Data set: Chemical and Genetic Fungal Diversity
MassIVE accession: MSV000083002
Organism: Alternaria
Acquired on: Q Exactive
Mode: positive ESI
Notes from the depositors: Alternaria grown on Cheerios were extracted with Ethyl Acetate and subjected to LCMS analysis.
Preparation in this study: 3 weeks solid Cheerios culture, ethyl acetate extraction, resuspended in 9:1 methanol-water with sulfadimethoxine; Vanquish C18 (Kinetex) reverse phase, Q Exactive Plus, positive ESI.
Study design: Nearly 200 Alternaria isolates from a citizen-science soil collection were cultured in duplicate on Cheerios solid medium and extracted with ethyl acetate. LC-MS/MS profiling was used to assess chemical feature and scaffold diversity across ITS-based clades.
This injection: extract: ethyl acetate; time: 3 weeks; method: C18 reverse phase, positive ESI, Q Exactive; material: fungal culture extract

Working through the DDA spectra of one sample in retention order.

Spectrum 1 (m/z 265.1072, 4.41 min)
Dominant: 139.039 [C7H7O3+], 203.107 [C13H15O2+ (loss of CH2O3)], 265.107 [C14H17O5+ precursor]. Major: 83.049 [C5H7O+], 247.097 [C14H15O4+ (loss of H2O)]. Minor: 131.086 [C10H11+], 135.044 [C8H7O2+], 159.080 [C11H11O+], 163.112 [C11H15O+], 177.091 [C11H13O2+ (loss of C3H4O3)], 187.076 [C12H11O2+ (loss of C2H6O3)], 188.083, 191.107 [C12H15O2+ (loss of C2H2O3)], 204.110, 219.102 [C13H15O3+ (loss of CH2O2)], 247.169. Trace: 140.042, 143.086, 149.096, 160.088, 171.081, 173.096, 175.112, 215.070, 248.100.
Call: Ion formula C14H17O5+; adduct and structure open. Confidence 1.00.

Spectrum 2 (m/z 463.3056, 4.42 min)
Dominant: 85.065 [C5H9O+], 113.060 [C6H9O2+], 297.221 [C21H29O+], 445.295 [C27H41O5+ (loss of H2O)], 463.305 [C27H43O6+ precursor]. Major: 67.054 [C5H7+], 95.049 [C6H7O+], 187.148 [C14H19+], 267.174, 285.185 [C19H25O2+], 387.253 [C24H35O4+ (loss of C3H8O2)], 391.263 [C27H35O2+ (loss of H8O4)], 409.273 [C27H37O3+ (loss of 3 H2O)], 427.283 [C27H39O4+ (loss of 2 H2O)], 446.298. Minor: 95.086 [C7H11+], 107.086 [C8H11+], 123.080 [C8H11O+], 133.101 [C10H13+], 145.101 [C11H13+], 157.101 [C12H13+], 159.117 [C12H15+], 171.117 [C13H15+], 173.133 [C13H17+], 175.112 [C12H15O+], 249.164 [C19H21+], 279.210, 284.172, 295.205, 298.225, 315.233 [C21H31O2+], 351.232 [C24H31O2+], 373.252 [C27H33O+ (loss of H10O5)], 410.277, 426.272, 444.283.
Call: Ion formula C27H43O6+; adduct and structure open. Confidence 1.00.

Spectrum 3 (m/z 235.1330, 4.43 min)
Dominant: 161.132 [C12H17+ (loss of C2H2O3)], 235.133 [C14H19O3+ precursor]. Major: 217.086, 217.122 [C14H17O2+ (loss of H2O)]. Minor: 81.070 [C6H9+], 93.070 [C7H9+], 105.070 [C8H9+], 119.086 [C9H11+], 121.101 [C9H13+], 133.101 [C10H13+], 161.096 [C11H13O+ (loss of C3H6O2)], 162.136, 175.075 [C11H11O2+ (loss of C3H8O)], 179.143 [C12H19O+ (loss of C2O2)], 189.091 [C12H13O2+ (loss of C2H6O)], 189.127 [C13H17O+ (loss of CH2O2)], 191.070 [C11H11O3+ (loss of C3H8)], 193.049. Trace: 69.069, 95.086 [C7H11+], 107.086 [C8H11+], 131.086, 139.039, 147.117 [C11H15+ (loss of C3H4O3)], 159.117, 171.117, 174.068, 175.112 [C12H15O+ (loss of C2H4O2)], 175.148, 185.060, 193.122, 206.092, 207.103, 218.090, 218.126, 226.951.
Call: Ion formula C14H19O3+; adduct and structure open. Confidence 1.00.

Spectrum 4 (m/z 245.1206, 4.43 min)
Dominant: 181.105 [C11H17S+ (loss of CH2O2 + H2O)], 227.110 [C12H19O2S+ (loss of H2O)], 245.121 [C12H21O3S+ precursor]. Major: 79.054 [C6H7+], 93.070 [C7H9+], 97.011 [C5H5S+], 111.026 [C6H7S+], 133.101 [C10H13+], 149.132 [C11H17+ (loss of CH4O3S)], 167.089 [C10H15S+ (loss of C2H6O3)], 199.115 [C11H19OS+ (loss of CH2O2)]. Minor: 55.055 [C4H7+], 57.070 [C4H9+], 67.054 [C5H7+], 69.070 [C5H9+], 81.070 [C6H9+], 83.086 [C6H11+], 91.054 [C7H7+], 95.086 [C7H11+], 102.985 [C3H3O2S+], 105.070 [C8H9+], 107.086 [C8H11+], 109.101 [C8H13+], 119.086 [C9H11+], 121.101 [C9H13+], 125.042 [C7H9S+], 125.060 [C7H9O2+], 125.096 [C8H13O+], 133.068 [C6H13OS+], 135.117 [C10H15+], 147.117 [C11H15+ (loss of CH6O3S)], 159.117 [C12H15+ (loss of H6O3S)], 177.127 [C12H17O+ (loss of H4O2S)], 182.108, 195.138 [C12H19O2+ (loss of H2OS)], 228.113.
Call: Ion formula C12H21O3S+; adduct and structure open. Confidence 0.99.

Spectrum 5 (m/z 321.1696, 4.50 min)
Dominant: 163.112 [C11H15O+], 285.149 [C18H21O3+ (loss of 2 H2O)], 303.159 [C18H23O4+ (loss of H2O)], 321.169 [C18H25O5+ precursor]. Major: 95.049 [C6H7O+], 121.101 [C9H13+], 123.044 [C7H7O2+], 141.055 [C7H9O3+], 145.101 [C11H13+], 161.096 [C11H13O+], 181.122 [C11H17O2+], 239.143 [C17H19O+ (loss of CH6O4)], 257.154 [C17H21O2+ (loss of CH2O2 + H2O)], 267.138 [C18H19O2+ (loss of 3 H2O)]. Minor: 93.070 [C7H9+], 107.086 [C8H11+], 119.086 [C9H11+], 133.101 [C10H13+], 135.117 [C10H15+], 164.115, 175.112 [C12H15O+], 179.107 [C11H15O2+], 193.122 [C12H17O2+], 197.133 [C15H17+], 221.133 [C17H17+], 223.112 [C16H15O+ (loss of C2H10O4)], 225.127 [C16H17O+ (loss of C2H8O4)], 243.138 [C16H19O2+ (loss of C2H6O3)], 249.127 [C18H17O+ (loss of H8O4)], 268.141, 275.164 [C17H23O3+ (loss of CH2O2)], 286.152, 304.162. Trace: 81.033 [C5H5O+], 81.070 [C6H9+], 99.044 [C5H7O2+].
Call: C18H25O5+; most likely C18H24O5 as [M+H]+. No structure assigned. Confidence 0.97.
Possible structures for C18H24O5 [M+H]+ (probability): CC12CCC3C(CCC4(O)C(O)C(=O)C=CC34O)C1CCC2=O: 0.04 | Tricycloalternarene L, CC(CCC(=O)O)C1=CCC2(C)OC3=C(CC12)C(=O)CCC3O: 0.03 | Tricycloalternarene a, CC(CCC(=O)O)C1=CCC2(C)OC3=C(CC12)C(=O)C(O)CC3: 0.03 | not listed: 0.90

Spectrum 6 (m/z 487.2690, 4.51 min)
Dominant: 71.049 [C4H7O+], 469.260 [C28H37O6+ (loss of H2O)]. Major: 81.070 [C6H9+], 83.085 [C6H11+], 93.070 [C7H9+], 95.085 [C7H11+], 111.080 [C7H11O+], 121.101 [C9H13+], 139.112 [C9H15O+], 191.107 [C12H15O2+], 231.174 [C16H23O+], 331.154 [C19H23O5+], 357.206 [C22H29O4+], 390.072, 413.193, 446.134, 451.248 [C28H35O5+ (loss of 2 H2O)], 470.264. Minor: 69.070 [C5H9+], 107.086 [C8H11+], 109.065 [C7H9O+], 111.044 [C6H7O2+], 119.085 [C9H11+], 123.080 [C8H11O+], 129.091 [C7H13O2+], 135.080 [C9H11O+], 145.101 [C11H13+], 159.117 [C12H15+], 161.096 [C11H13O+], 173.096 [C12H13O+], 195.065 [C10H11O4+], 201.091 [C13H13O2+], 229.122 [C15H17O2+], 251.090, 273.185 [C18H25O2+], 339.196 [C22H27O3+].
Call: Ion formula C28H39O7+; adduct and structure open. Confidence 0.99.

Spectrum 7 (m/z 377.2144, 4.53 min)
Dominant: 177.088 [C7H9N6+], 207.099 [C8H11N6O+]. Major: 163.073 [C6H7N6+], 269.136, 283.151 [C11H19N6O3+ (loss of C3H10O3)]. Minor: 178.092, 208.102, 239.125, 253.141, 301.162 [C11H21N6O4+ (loss of C3H8O2)]. Trace: 95.086 [C7H11+], 284.155, 287.146 [C10H19N6O4+ (loss of C4H10O2)].
Call: Level 2: C14H28N6O6 | [M+H]+ | COCN(CO)c1nc(N(COC)COC)nc(N(COC)COC)n1

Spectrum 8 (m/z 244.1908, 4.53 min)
Dominant: 226.180 [C13H24NO2+ (loss of H2O)]. Major: 180.175 [C12H22N+ (loss of CH2O2 + H2O)]. Minor: 81.070 [C6H9+], 83.086 [C6H11+], 95.086 [C7H11+], 97.101 [C7H13+], 121.101 [C9H13+], 163.148 [C12H19+ (loss of CH7NO3)], 181.159 [C12H21O+ (loss of CH5NO2)], 198.185 [C12H24NO+ (loss of CH2O2)], 227.184. Trace: 67.054, 69.070, 93.070, 107.086, 109.101, 111.080, 173.132, 208.170.
Call: C13H26NO3+; most likely C13H25NO3 as [M+H]+. No structure assigned. Confidence 0.99.
Possible structures for C13H25NO3 [M+H]+ (probability): 13-amino-13-oxotridecanoic acid, NC(=O)CCCCCCCCCCCC(=O)O (in silico): 0.21 | not listed: 0.79

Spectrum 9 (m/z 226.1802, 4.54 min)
Dominant: 226.180 [C13H24NO2+ precursor]. Major: 81.070 [C6H9+], 83.086 [C6H11+], 95.086 [C7H11+], 163.148 [C12H19+ (loss of CH5NO2)], 180.175 [C12H22N+ (loss of CH2O2)]. Minor: 55.055 [C4H7+], 57.070 [C4H9+], 67.054 [C5H7+], 69.070 [C5H9+], 93.070 [C7H9+], 97.065 [C6H9O+], 97.101 [C7H13+], 100.076 [C5H10NO+], 107.086 [C8H11+], 109.101 [C8H13+], 111.080 [C7H11O+], 114.091 [C6H12NO+], 121.101 [C9H13+], 124.112 [C8H14N+], 138.128 [C9H16N+ (loss of C4H8O2)], 163.073, 173.133 [C13H17+ (loss of 2 H2O + NH3)], 181.159 [C12H21O+ (loss of CH3NO)], 184.097, 185.101, 198.185 [C12H24NO+ (loss of CO)], 208.169 [C13H22NO+ (loss of H2O)]. Trace: 71.086 [C5H11+], 79.054 [C6H7+], 110.097 [C7H12N+], 123.117 [C9H15+], 125.096 [C8H13O+], 131.086 [C10H11+ (loss of C3H13NO2)], 135.117 [C10H15+ (loss of C3H9NO2)], 167.070.
Call: Ion formula C13H24NO2+; adduct and structure open. Confidence 1.00. May be an in-source fragment of 8.

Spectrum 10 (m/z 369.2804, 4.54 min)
Dominant: 369.279 [C25H37O2+ precursor]. Major: 67.054 [C5H7+], 69.070 [C5H9+], 81.070 [C6H9+], 93.070 [C7H9+], 95.086 [C7H11+], 107.086 [C8H11+], 109.101 [C8H13+], 119.086 [C9H11+], 121.101 [C9H13+], 123.117 [C9H15+], 133.101 [C10H13+], 135.117 [C10H15+], 147.117 [C11H15+], 153.091 [C9H13O2+], 159.117 [C12H15+], 161.132 [C12H17+], 201.164 [C15H21+], 277.216 [C18H29O2+ (loss of C7H8)], 351.269 [C25H35O+ (loss of H2O)]. Minor: 55.055 [C4H7+], 83.085 [C6H11+], 97.101 [C7H13+], 105.070 [C8H9+], 125.096 [C8H13O+], 137.096 [C9H13O+], 145.101 [C11H13+], 149.133 [C11H17+], 157.101 [C12H13+], 163.148 [C12H19+], 165.091 [C10H13O2+], 171.116 [C13H15+], 173.132 [C13H17+], 175.148 [C13H19+], 199.148 [C15H19+], 215.179 [C16H23+].
Call: Tentative composition C25H37O2+. Confidence 0.80.

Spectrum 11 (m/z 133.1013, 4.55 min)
Dominant: 105.070 [C8H9+ (loss of C2H4)], 133.101 [C10H13+ precursor]. Major: 91.054 [C7H7+ (loss of C3H6)]. Minor: 79.054 [C6H7+ (loss of C4H6)], 106.073. Trace: 55.055, 86.096, 106.065, 131.086.
Call: Ion formula C10H13+; adduct and structure open. Confidence 1.00.

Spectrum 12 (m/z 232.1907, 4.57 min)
Dominant: 69.070 [C5H9+], 83.086 [C6H11+]. Major: 55.055 [C4H7+], 57.070 [C4H9+], 67.054 [C5H7+], 72.044 [C3H6NO+], 81.070 [C6H9+], 86.060 [C4H8NO+], 93.070 [C7H9+], 95.086 [C7H11+], 97.065 [C6H9O+], 97.101 [C7H13+], 100.076 [C5H10NO+], 107.086 [C8H11+], 109.101 [C8H13+], 111.080 [C7H11O+], 114.091 [C6H12NO+], 121.101 [C9H13+], 128.107 [C7H14NO+], 149.133 [C11H17+ (loss of CH9NO3)]. Minor: 57.034 [C3H5O+], 59.037, 71.049 [C4H7O+], 71.086 [C5H11+], 72.081 [C4H10N+], 79.054 [C6H7+], 83.049 [C5H7O+], 85.065 [C5H9O+], 86.096 [C5H12N+], 123.117 [C9H15+], 125.096 [C8H13O+], 142.123 [C8H16NO+ (loss of C4H10O2)], 142.159 [C9H20N+ (loss of C3H6O3)], 167.143 [C11H19O+ (loss of CH7NO2)], 205.086, 232.192 [C12H26NO3+ precursor].
Call: Ion formula C12H26NO3+; adduct and structure open. Confidence 0.91.

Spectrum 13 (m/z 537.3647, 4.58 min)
Dominant: 100.112 [C6H14N+], 212.128 [C11H18NO3+]. Major: 70.065 [C4H8N+], 182.118 [C10H16NO2+], 184.133 [C10H18NO2+], 452.312 [C24H42N3O5+ (loss of C4H7NO)], 537.365 [C28H49N4O6+ precursor]. Minor: 58.065 [C3H8N+], 213.131, 297.217 [C16H29N2O3+], 325.212 [C17H29N2O4+], 382.270 [C20H36N3O4+], 410.264 [C21H36N3O5+]. Trace: 69.070, 101.115, 145.134, 183.121, 185.137, 213.159, 269.186, 356.254, 453.314.
Call: C28H49N4O6+; most likely C28H48N4O6 as [M+H]+. No structure assigned. Likely class: Peptidomimetics. Confidence 0.93.

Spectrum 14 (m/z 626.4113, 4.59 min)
Dominant: 100.112 [C6H14N+], 212.128 [C11H18NO3+], 452.312 [C24H42N3O5+]. Major: 184.133 [C10H18NO2+]. Minor: 70.065 [C4H8N+], 325.212 [C17H29N2O4+], 453.315, 537.365 [C28H49N4O6+ (loss of C3H7NO2)]. Trace: 101.115, 182.117, 213.132, 224.164, 297.217.
Call: C31H56N5O8+; most likely C31H55N5O8 as [M+H]+. No structure assigned. Confidence 0.94.

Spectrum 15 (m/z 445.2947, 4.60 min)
Dominant: 409.273 [C27H37O3+ (loss of 2 H2O)]. Major: 313.216 [C21H29O2+], 391.263 [C27H35O2+ (loss of 3 H2O)], 410.277, 427.284 [C27H39O4+ (loss of H2O)], 445.295 [C27H41O5+ precursor]. Minor: 85.065 [C5H9O+], 113.060 [C6H9O2+], 121.065 [C8H9O+], 123.080 [C8H11O+], 203.143 [C14H19O+], 219.174 [C15H23O+], 229.159 [C16H21O+], 267.174 [C19H23O+], 295.206 [C21H27O+], 341.211 [C22H29O3+], 408.261, 426.272, 428.287. Trace: 95.086, 109.065, 133.101, 137.096, 145.101, 161.096, 171.117, 173.096, 179.107, 201.164, 285.185, 314.219, 351.231, 367.264, 381.278, 390.071, 392.266.
Call: Ion formula C27H41O5+; adduct and structure open. Confidence 1.00.

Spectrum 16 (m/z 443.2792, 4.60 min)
Dominant: 407.258 [C27H35O3+ (loss of 2 H2O)], 425.268 [C27H37O4+ (loss of H2O)], 443.279 [C27H39O5+ precursor]. Major: 85.065 [C5H9O+], 113.060 [C6H9O2+], 123.080 [C8H11O+], 137.096 [C9H13O+], 265.159 [C19H21O+], 283.169 [C19H23O2+], 293.190 [C21H25O+], 295.205 [C21H27O+], 367.227 [C24H31O3+ (loss of C3H8O2)], 389.247 [C27H33O2+ (loss of 3 H2O)], 408.261, 426.272. Minor: 67.054 [C5H7+], 95.049 [C6H7O+], 95.086 [C7H11+], 97.065 [C6H9O+], 107.085 [C8H11+], 109.065 [C7H9O+], 119.085 [C9H11+], 121.065 [C8H9O+], 143.086 [C11H11+], 147.080 [C10H11O+], 159.080 [C11H11O+], 161.096 [C11H13O+], 163.073, 171.117 [C13H15+], 173.096 [C12H13O+], 227.143 [C16H19O+], 247.148, 311.200 [C21H27O2+], 313.218, 339.195 [C22H27O3+], 349.216 [C24H29O2+ (loss of C3H10O3)].
Call: Ion formula C27H39O5+; adduct and structure open. Confidence 1.00.

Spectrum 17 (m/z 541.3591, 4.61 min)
Dominant: 86.096 [C5H12N+], 100.112 [C6H14N+], 212.128 [C11H18NO3+], 332.683, 438.296 [C23H40N3O5+]. Major: 70.065 [C4H8N+], 184.133 [C10H18NO2+], 325.212 [C17H29N2O4+], 333.185, 452.312 [C24H42N3O5+ (loss of C3H7NO2)]. Minor: 58.065 [C3H8N+], 101.115, 182.117 [C10H16NO2+], 185.137, 213.132, 214.134, 217.155 [C10H21N2O3+], 276.151 [C18H18N3+], 297.217 [C16H29N2O3+], 333.686, 439.299, 455.321. Trace: 87.100, 134.097, 177.089, 183.121, 186.139, 207.098, 215.138, 453.314.
Call: C27H49N4O7+; most likely C27H48N4O7 as [M+H]+. No structure assigned. Likely class: Carboxylic acids and derivatives. Confidence 0.97.

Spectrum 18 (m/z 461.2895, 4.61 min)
Dominant: 85.065 [C5H9O+], 113.060 [C6H9O2+], 283.169 [C19H23O2+], 407.258 [C27H35O3+ (loss of 3 H2O)], 425.268 [C27H37O4+ (loss of 2 H2O)], 443.279 [C27H39O5+ (loss of H2O)], 461.289 [C27H41O6+ precursor]. Major: 67.054 [C5H7+], 95.049 [C6H7O+], 123.080 [C8H11O+], 265.159, 295.205 [C21H27O+], 313.216 [C21H29O2+], 367.226 [C24H31O3+ (loss of C3H10O3)], 385.237 [C24H33O4+ (loss of C3H8O2)], 389.247 [C27H33O2+ (loss of H8O4)], 426.272, 444.282. Minor: 95.085 [C7H11+], 97.065 [C6H9O+], 107.086 [C8H11+], 109.065 [C7H9O+], 125.096 [C8H13O+], 135.081 [C9H11O+], 137.096 [C9H13O+], 161.096 [C11H13O+], 173.096 [C12H13O+], 284.173, 301.180 [C19H25O3+], 311.200 [C21H27O2+], 332.683, 337.216, 349.216 [C24H29O2+], 357.205 [C22H29O4+], 386.241, 408.261.
Call: Ion formula C27H41O6+; adduct and structure open. Confidence 1.00.
